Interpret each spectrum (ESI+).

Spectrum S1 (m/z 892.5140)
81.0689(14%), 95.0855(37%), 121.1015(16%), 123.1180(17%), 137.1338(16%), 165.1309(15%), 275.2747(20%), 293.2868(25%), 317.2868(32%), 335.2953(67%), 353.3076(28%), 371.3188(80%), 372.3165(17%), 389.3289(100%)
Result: Composition C40H78NO20+; not identified further. Class: Fatty Acyls. Elutes at 2.6 min.
Peak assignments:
  335.2953: C22H39O2+
  317.2868: C22H37O+
  293.2868: C20H37O+
  275.2747: C20H35+
  137.1338: C10H17+
  123.1180: C9H15+
  121.1015: C9H13+
  95.0855: C7H11+
  81.0689: C6H9+

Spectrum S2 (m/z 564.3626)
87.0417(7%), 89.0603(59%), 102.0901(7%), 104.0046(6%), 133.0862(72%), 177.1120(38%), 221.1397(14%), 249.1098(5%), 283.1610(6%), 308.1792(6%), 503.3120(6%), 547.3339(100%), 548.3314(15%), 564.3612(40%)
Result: Best structure, with high confidence: dodecaethylene glycol, OCCOCCOCCOCCOCCOCCOCCOCCOCCOCCOCCOCCO (C24H50O13, [M+NH4]+). Class: Organooxygen compounds. Elutes at 2.1 min.
Peak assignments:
  564.3612: precursor
  548.3314: C23H50NO13+ (loss of CH4)
  547.3339: C24H51O13+ (loss of NH3)
  503.3120: C22H47O12+ (piece *OCCOCCOCCOCCOCCOCCOCCOCCOCCOCCOCCO)
  249.1098: C14H17O4+
  221.1397: C10H21O5+ (piece *CCOCCOCCOCCOCCO)
  177.1120: C8H17O4+ (piece *CCOCCOCCOCCO)
  133.0862: C6H13O3+ (piece *CCOCCOCCO)
  89.0603: C4H9O2+ (piece *CCOCCO)
Possible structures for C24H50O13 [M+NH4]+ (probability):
  93% dodecaethylene glycol, OCCOCCOCCOCCOCCOCCOCCOCCOCCOCCOCCOCCO
  7% something else

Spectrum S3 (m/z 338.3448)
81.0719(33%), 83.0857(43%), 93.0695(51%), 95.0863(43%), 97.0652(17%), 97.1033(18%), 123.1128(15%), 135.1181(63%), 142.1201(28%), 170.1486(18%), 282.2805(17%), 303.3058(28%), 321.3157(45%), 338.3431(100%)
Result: Composition C22H44NO+; not identified further. Elutes at 5.3 min.
Peak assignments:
  338.3431: precursor
  321.3157: C22H41O+ (loss of NH3)
  303.3058: C22H39+ (loss of H2O + NH3)
  282.2805: C18H36NO+ (loss of C4H8)
  135.1181: C10H15+
  97.0652: C6H9O+
  95.0863: C7H11+
  93.0695: C7H9+
  83.0857: C6H11+

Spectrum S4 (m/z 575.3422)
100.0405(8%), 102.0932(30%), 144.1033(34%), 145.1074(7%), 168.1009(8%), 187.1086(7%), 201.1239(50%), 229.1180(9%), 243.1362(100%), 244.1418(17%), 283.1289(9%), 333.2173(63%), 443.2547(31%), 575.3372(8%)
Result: Ion C25H47N6O9+, likely [M+H]+ of C25H46N6O9; structure open. Elutes at 1.9 min.
Peak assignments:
  575.3372: precursor
  201.1239: C9H17N2O3+
  187.1086: C8H15N2O3+
  168.1009: C9H14NO2+
  144.1033: C7H14NO2+
  102.0932: C5H12NO+
  100.0405: C4H6NO2+

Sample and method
MS platform: Maxis II HD Bruker q-TOF
Study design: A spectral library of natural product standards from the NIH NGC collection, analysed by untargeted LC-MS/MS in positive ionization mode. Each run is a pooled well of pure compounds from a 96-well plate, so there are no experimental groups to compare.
Run type: standard
Material: 3-(4-hydroxy-3-methoxyphenyl)propanoic acid
Dataset: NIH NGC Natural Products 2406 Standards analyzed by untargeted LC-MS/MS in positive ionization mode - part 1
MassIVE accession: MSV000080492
